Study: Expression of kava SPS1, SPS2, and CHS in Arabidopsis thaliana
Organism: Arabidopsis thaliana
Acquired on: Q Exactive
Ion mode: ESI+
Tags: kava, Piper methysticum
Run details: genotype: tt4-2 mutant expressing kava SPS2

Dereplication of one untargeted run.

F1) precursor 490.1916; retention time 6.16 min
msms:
  85.0284: 34.4  # C4H5O2+
  97.0284: 40.6  # C5H5O2+
  99.0441: 64.8  # C5H7O2+
  127.0389: 48.1  # C6H7O3+
  133.1012: 40.8  # C10H13+
  161.0961: 100.0  # C11H13O+
  163.1116: 41.0  # C11H15O+
  179.1067: 74.2  # C11H15O2+
  189.0911: 54.3  # C12H13O2+
  207.1381: 42.8  # C13H19O2+
Result: C21H32NO12+; most likely C21H28O12 as [M+NH4]+. No structure assigned. Estimated probability 0.99.

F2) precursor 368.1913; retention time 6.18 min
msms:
  69.0336: 17.5  # C4H5O+
  85.0284: 100.0  # C4H5O2+
  87.0077: 22.4  # C3H3O3+
  97.0285: 27.2  # C5H5O2+
  105.0183: 81.4  # C3H5O4+
  109.0284: 33.1  # C6H5O2+
  127.0390: 95.0  # C6H7O3+
  145.0496: 34.4  # C6H9O4+
  159.0288: 19.0  # C6H7O5+
  231.0501: 16.0
Result: C15H30NO9+; most likely C15H26O9 as [M+NH4]+. No structure assigned. Class: Fatty Acyls. Estimated probability 1.00.
Chance of each structure for C15H26O9 [M+NH4]+: CCCCCCOC1OC(COC(=O)CC(=O)O)C(O)C(O)C1O (in silico), p=18% | other, p=82%

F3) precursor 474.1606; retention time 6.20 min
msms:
  69.0336: 12.2  # C4H5O+
  81.0335: 12.4  # C5H5O+
  85.0284: 8.2  # C4H5O2+
  97.0284: 14.4  # C5H5O2+
  105.0183: 14.3  # C3H5O4+
  109.0284: 47.5  # C6H5O2+
  127.0390: 100.0  # C6H7O3+
  159.0288: 7.5  # C6H7O5+
  213.0394: 12.0  # C9H9O6+
  231.0499: 11.4  # C9H11O7+
Result: C20H28NO12+; most likely C20H24O12 as [M+NH4]+. No structure assigned. Estimated probability 0.99.

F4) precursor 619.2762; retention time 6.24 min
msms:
  164.0706: 22.2  # C9H10NO2+
  297.1234: 21.4  # C17H17N2O3+
  311.1390: 100.0  # C18H19N2O3+
  312.1468: 27.3  # C18H20N2O3+•
  313.1541: 36.3  # C18H21N2O3+
  337.1183: 53.3  # C19H17N2O4+
  338.1262: 23.5  # C19H18N2O4+•
  339.1340: 64.5  # C19H19N2O4+
  452.2182: 66.9  # C25H30N3O5+
  460.1868: 31.9  # C26H26N3O5+
Result: C33H39N4O8+; most likely C33H38N4O8 as [M+H]+. No structure assigned. Class: Tetrapyrroles and derivatives. Estimated probability 0.98.
Chance of each structure for C33H38N4O8 [M+H]+: C=CC1=C(C)C(Cc2[nH]c(C3c4[nH]c(CC5NC(=O)C(C)=C5CCO)c(C)c4C(=O)C3C(=O)O)c(CCC(=O)O)c2C)NC1=O (in silico), p=17% | other, p=83%

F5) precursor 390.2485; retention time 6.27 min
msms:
  69.0700: 48.7  # C5H9+
  81.0699: 62.7  # C6H9+
  123.0804: 47.2  # C8H11O+
  143.0704: 82.0  # C7H11O3+
  153.0911: 100.0  # C9H13O2+
  165.0912: 63.4  # C10H13O2+
  199.1483: 48.7  # C15H19+
  217.1584: 49.8
  245.1537: 86.3  # C16H21O2+
  263.1639: 51.8  # C16H23O3+
Result: C19H36NO7+; most likely C19H32O7 as [M+NH4]+. No structure assigned. Estimated probability 0.99.

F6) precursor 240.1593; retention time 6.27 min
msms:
  69.0700: 6.8  # C5H9+
  70.0652: 7.0  # C4H8N+
  96.0808: 14.0  # C6H10N+
  124.0758: 39.8  # C7H10NO+
  140.0706: 9.4  # C7H10NO2+
  150.1278: 6.6  # C10H16N+ (loss of C3H6O3)
  153.0785: 10.8  # C8H11NO2+•
  194.1540: 11.1  # C12H20NO+ (loss of CH2O2)
  204.1384: 11.0  # C13H18NO+ (loss of 2 H2O)
  222.1489: 100.0  # C13H20NO2+ (loss of H2O)
Result: C13H22NO3+; most likely C13H21NO3 as [M+H]+. No structure assigned. Estimated probability 0.96.

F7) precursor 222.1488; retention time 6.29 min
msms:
  69.0700: 11.8  # C5H9+
  70.0652: 18.7  # C4H8N+
  96.0808: 21.4  # C6H10N+
  98.0964: 11.7  # C6H12N+
  124.0757: 71.6  # C7H10NO+ (loss of C6H10O)
  150.1277: 11.4  # C10H16N+ (loss of C3H4O2)
  153.0783: 15.6  # C8H11NO2+•
  194.1539: 17.1  # C12H20NO+ (loss of CO)
  204.1386: 14.8  # C13H18NO+ (loss of H2O)
  222.1487: 100.0  # C13H20NO2+ precursor
Result: Ion formula C13H20NO2+; adduct and structure open. Estimated probability 0.98.

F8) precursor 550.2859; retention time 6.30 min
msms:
  69.0699: 10.5  # C5H9+
  81.0699: 10.0  # C6H9+
  109.0648: 9.8  # C7H9O+
  135.0804: 14.3  # C9H11O+
  143.0704: 11.4  # C7H11O3+
  163.0754: 10.3  # C10H11O2+
  215.1431: 28.6  # C15H19O+
  243.1378: 13.5  # C16H19O2+
  261.1483: 14.4  # C16H21O3+
  353.1959: 100.0  # C19H29O6+
Result: C25H44NO12+; most likely C25H40O12 as [M+NH4]+. No structure assigned. Estimated probability 0.97.

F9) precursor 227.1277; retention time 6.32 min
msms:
  83.0854: 16.1  # C6H11+
  95.0492: 20.2  # C6H7O+
  107.0856: 42.6  # C8H11+
  111.0805: 100.0  # C7H11O+
  125.0962: 13.6  # C8H13O+
  135.0807: 13.4  # C9H11O+ (loss of C3H8O3)
  153.0910: 76.7  # C9H13O2+ (loss of C3H6O2)
  169.0860: 100.0  # C9H13O3+ (loss of C3H6O)
  185.1172: 20.7  # C10H17O3+ (loss of C2H2O)
  195.1017: 83.2  # C11H15O3+ (loss of CH4O)
Result: C12H19O4+; most likely C12H18O4 as [M+H]+. No structure assigned. Class: Keto acids and derivatives. Estimated probability 0.96.

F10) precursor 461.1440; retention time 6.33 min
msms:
  231.0651: 56.1  # C13H11O4+
  263.0701: 12.5  # C17H11O3+
  275.0548: 73.2  # C14H11O6+
  289.0707: 13.5  # C15H13O6+
  323.0912: 37.2  # C19H15O5+
  351.0863: 44.8  # C20H15O6+
  355.1175: 10.9  # C20H19O6+
  368.0896: 15.2  # C20H16O7+•
  383.1124: 100.0  # C21H19O7+ (loss of C2H6O3)
  411.1072: 9.7  # C22H19O8+ (loss of CH6O2)
Result: C23H25O10+; most likely C23H24O10 as [M+H]+. No structure assigned. Class: Aryltetralin lignans. Estimated probability 0.98.
Chance of each structure for C23H24O10 [M+H]+: COC(=O)C1C(C(=O)O)=Cc2cc(OC)c(O)c(OC)c2C1c1cc(OC)c(O)c(OC)c1 (in silico), p=11% | other, p=89%

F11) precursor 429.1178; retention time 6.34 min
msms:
  181.0497: 10.4  # C9H9O4+
  231.0651: 40.6  # C13H11O4+
  242.0212: 8.1
  247.0591: 8.8
  260.0310: 8.5
  275.0550: 100.0  # C14H11O6+
  323.0910: 14.3  # C19H15O5+
  351.0865: 8.5  # C20H15O6+ (loss of C2H6O3)
  368.0890: 12.3  # C20H16O7+•
  383.1125: 22.1  # C21H19O7+ (loss of CH2O2)
Result: Ion formula C22H21O9+; adduct and structure open. Estimated probability 1.00.

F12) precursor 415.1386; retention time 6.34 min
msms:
  235.0750: 8.2  # C16H11O2+
  263.0703: 29.4  # C17H11O3+
  291.0644: 10.3
  323.0913: 42.2  # C19H15O5+ (loss of C3H8O3)
  341.0999: 8.2
  351.0861: 61.8  # C20H15O6+ (loss of C2H8O2)
  355.1172: 15.2  # C20H19O6+ (loss of C2H4O2)
  356.1259: 7.4
  368.0892: 9.8
  383.1125: 100.0  # C21H19O7+ (loss of CH4O)
Result: C22H23O8+; most likely C22H22O8 as [M+H]+. No structure assigned. Estimated probability 0.97.
Chance of each structure for C22H22O8 [M+H]+: COC(=O)C=Cc1cc(OC)c2c(c1)C(C(=O)OC)C(c1ccc(O)c(OC)c1)O2, p=11% | COC(=O)C=Cc1cc(C=CC(=O)OC)c(C=CC(=O)OC)cc1C=CC(=O)OC, p=4% | COC(=O)C=Cc1cc(OC)c(O)c(-c2cc(C=CC(=O)OC)cc(OC)c2O)c1, p=3% | other, p=82%

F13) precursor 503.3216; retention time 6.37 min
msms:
  81.0699: 97.1  # C6H9+
  93.0700: 92.3  # C7H9+
  95.0856: 71.9  # C7H11+
  107.0856: 37.7  # C8H11+
  109.1013: 47.7  # C8H13+
  121.1012: 81.1  # C9H13+
  123.1169: 100.0  # C9H15+
  139.1119: 66.0  # C9H15O+
  167.1066: 43.4
  213.1637: 47.8  # C16H21+
Result: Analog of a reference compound (C=C1C(OC2OC(CO)C(O)C(O)C2O)CC2C(C)(C)C(O)CCC2(C)C1CCC(C)=CCO); mass difference +18.0106, +H2O. That gives C26H47O9+. Treat the relationship as a lead only.

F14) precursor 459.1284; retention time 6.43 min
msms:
  201.0545: 36.4  # C12H9O3+
  233.0597: 17.6  # C16H9O2+
  237.0912: 9.1  # C16H13O2+
  247.0748: 8.0  # C17H11O2+
  265.0859: 52.5  # C17H13O3+
  292.0721: 14.1
  293.0806: 69.6  # C18H13O4+
  297.1122: 14.5  # C18H17O4+
  307.0963: 100.0  # C19H15O4+
  325.1068: 48.0  # C19H17O5+
Result: C23H23O10+; most likely C23H22O10 as [M+H]+. No structure assigned. Estimated probability 0.98.

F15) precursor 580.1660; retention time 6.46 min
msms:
  237.0909: 9.9  # C16H13O2+
  265.0858: 21.9  # C17H13O3+
  273.1846: 10.6  # C18H25O2+
  275.0549: 100.0  # C14H11O6+
  291.1952: 17.3
  297.1123: 17.6  # C18H17O4+
  325.1069: 26.3  # C19H17O5+
  351.0862: 45.9  # C20H15O6+
  369.0975: 12.5  # C20H17O7+
  383.1125: 90.1  # C21H19O7+
Result: Best ion formula, uncertain: C26H30NO14+. Estimated probability 0.58.

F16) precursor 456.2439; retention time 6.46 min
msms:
  57.0701: 7.1  # C4H9+
  59.0494: 100.0  # C3H7O+
  85.0284: 12.5  # C4H5O2+
  97.0285: 4.2  # C5H5O2+
  105.0183: 8.1  # C3H5O4+
  115.1118: 34.3  # C7H15O+
  127.0390: 11.5  # C6H7O3+
  145.0497: 6.1  # C6H9O4+
  173.1536: 5.7  # C10H21O2+
  191.1642: 24.2  # C10H23O3+
Result: C19H38NO11+; most likely C19H34O11 as [M+NH4]+. No structure assigned. Class: Fatty Acyls. Estimated probability 0.99.

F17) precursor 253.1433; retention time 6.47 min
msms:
  67.0543: 21.5  # C5H7+
  79.0543: 11.3  # C6H7+
  81.0334: 10.1  # C5H5O+
  83.0492: 13.1  # C5H7O+
  91.0543: 77.0  # C7H7+
  105.0700: 25.2  # C8H9+
  119.0855: 14.7  # C9H11+
  133.1012: 100.0  # C10H13+
  161.0963: 18.0  # C11H13O+ (loss of C3H8O3)
  253.1439: 11.7  # C14H21O4+ precursor
Result: Ion formula C14H21O4+; adduct and structure open. Estimated probability 1.00.

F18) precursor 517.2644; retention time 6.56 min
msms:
  81.0699: 31.1  # C6H9+
  107.0856: 11.4  # C8H11+
  109.0648: 100.0  # C7H9O+
  153.0909: 26.2  # C9H13O2+
  165.0910: 28.9  # C10H13O2+
  173.1324: 11.1  # C13H17+
  199.1481: 32.3  # C15H19+
  201.1639: 10.9  # C15H21+
  217.1586: 50.5  # C15H21O+
  245.1534: 21.0  # C16H21O2+
Result: Ion formula C25H41O11+; adduct and structure open. Estimated probability 0.93.

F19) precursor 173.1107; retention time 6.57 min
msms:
  55.0544: 1.7  # C4H7+
  74.0059: 5.1  # C2H4NS+ (loss of C6H13N)
  83.0856: 13.2  # C6H11+ (loss of C2H6N2S)
  91.0325: 16.1  # C2H7N2S+ (loss of C6H10)
  100.1122: 34.6  # C6H14N+ (loss of C2H3NS)
  131.9296: 3.5
  142.0681: 2.3  # C7H12NS+ (loss of CH5N)
  149.9405: 6.1
  150.0144: 2.7
  173.1108: 100.0  # C8H17N2S+ precursor
Result: C8H17N2S+; most likely C8H16N2S as [M+H]+. No structure assigned. Class: Thioureas. Estimated probability 0.97.
Chance of each structure for C8H16N2S [M+H]+: 1-cyclohexyl-3-methylthiourea, CNC(=S)NC1CCCCC1, p=44% | other, p=56%

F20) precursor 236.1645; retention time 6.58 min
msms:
  136.0758: 18.8  # C8H10NO+
  148.0764: 1.1
  180.1022: 1.2
  204.1384: 100.0  # C13H18NO+ (loss of CH4O)
  236.1644: 29.8  # C14H22NO2+ precursor
Result: Ion formula C14H22NO2+; adduct and structure open. Estimated probability 1.00.
